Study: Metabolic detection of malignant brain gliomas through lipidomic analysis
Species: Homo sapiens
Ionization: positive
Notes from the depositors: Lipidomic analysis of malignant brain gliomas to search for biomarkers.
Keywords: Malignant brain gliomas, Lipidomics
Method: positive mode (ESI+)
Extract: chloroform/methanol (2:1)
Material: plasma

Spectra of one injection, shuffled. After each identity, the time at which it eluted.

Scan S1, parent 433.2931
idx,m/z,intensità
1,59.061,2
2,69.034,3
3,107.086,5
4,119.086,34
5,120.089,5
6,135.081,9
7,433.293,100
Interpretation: C24H42NaO5+; most likely C24H42O5 as [M+Na]+. No structure assigned. Another ion of the same compound would help confirm this. (p = 0.91). Retention 1.8 min.
Peak formulas, by exact mass: 433.293 C24H42NaO5+ precursor; 135.081 C9H11O+; 119.086 C9H11+; 107.086 C8H11+; 69.034 C4H5O+

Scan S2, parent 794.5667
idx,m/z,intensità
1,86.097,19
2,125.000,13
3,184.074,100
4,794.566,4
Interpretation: C45H81NO8P+; most likely C45H80NO8P as [M+H]+. No structure assigned. Likely class: Glycerophospholipids. (p = 0.98). Retention 7.2 min.
Peak formulas, by exact mass: 794.566 C45H81NO8P+ precursor; 184.074 C5H15NO4P+; 125.000 C2H6O4P+; 86.097 C5H12N+

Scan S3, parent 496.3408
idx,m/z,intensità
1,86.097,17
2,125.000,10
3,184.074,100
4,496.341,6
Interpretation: The ion is C24H51NO7P+. Likely class: Glycerophospholipids. (p = 1.00). Retention 1.6 min.
Peak formulas, by exact mass: 496.341 C24H51NO7P+ precursor; 184.074 C5H15NO4P+; 125.000 C2H6O4P+; 86.097 C5H12N+

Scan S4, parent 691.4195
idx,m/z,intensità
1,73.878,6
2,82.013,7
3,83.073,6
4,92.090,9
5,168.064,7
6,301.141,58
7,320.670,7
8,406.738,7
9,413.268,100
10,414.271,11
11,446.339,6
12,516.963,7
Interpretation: C40H60NaO8+; most likely C40H60O8 as [M+Na]+. No structure assigned. (p = 0.91). Retention 15.4 min.
Peak formulas, by exact mass: 413.268 C24H38NaO4+
Chance of each structure for C40H60O8 [M+Na]+: CCC(C)C(=O)c1c(O)c(CC=C(C)C)c(O)c(C(CCCCC(C)C)c2c(O)c(CC=C(C)C)c(O)c(C(O)C(C)CC)c2O)c1O (in silico) 20%; something else 80%

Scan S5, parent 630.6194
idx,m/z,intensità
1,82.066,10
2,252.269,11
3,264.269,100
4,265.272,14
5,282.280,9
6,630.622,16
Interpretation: [M+H-H2O]+ of Cer 18:1;O2/24:1, C42H81NO3 (rule-based lipid annotation). Double-bond positions are not determined. Retention 11.6 min.
Peak formulas, by exact mass: 630.622 C42H80NO2+ precursor; 282.280 C18H36NO+; 264.269 C18H34N+; 252.269 C17H34N+; 82.066 C5H8N+

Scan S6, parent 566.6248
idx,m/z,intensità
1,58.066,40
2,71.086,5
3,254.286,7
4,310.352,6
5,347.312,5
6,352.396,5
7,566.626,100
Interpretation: The ion is C38H80NO+. (p = 0.95). Retention 11.3 min.
Peak formulas, by exact mass: 566.626 C38H80NO+ precursor; 352.396 C24H50N+; 254.286 C17H36N+; 71.086 C5H11+; 58.066 C3H8N+

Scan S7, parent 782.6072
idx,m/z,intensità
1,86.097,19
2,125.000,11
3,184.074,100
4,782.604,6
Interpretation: Tentative composition C45H85NO7P+. (p = 0.85). Retention 9.5 min.
Peak formulas, by exact mass: 782.604 C45H85NO7P+ precursor; 184.074 C5H15NO4P+; 125.000 C2H6O4P+; 86.097 C5H12N+

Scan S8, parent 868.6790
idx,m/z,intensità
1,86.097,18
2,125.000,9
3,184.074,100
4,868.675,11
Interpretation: Fragments are those of a phosphatidylcholine. Mass fits PC 42:3, C50H94NO8P, as [M+H]+. Retention 11.2 min.
Peak formulas, by exact mass: 868.675 C50H95NO8P+ precursor; 184.074 C5H15NO4P+; 125.000 C2H6O4P+; 86.097 C5H12N+
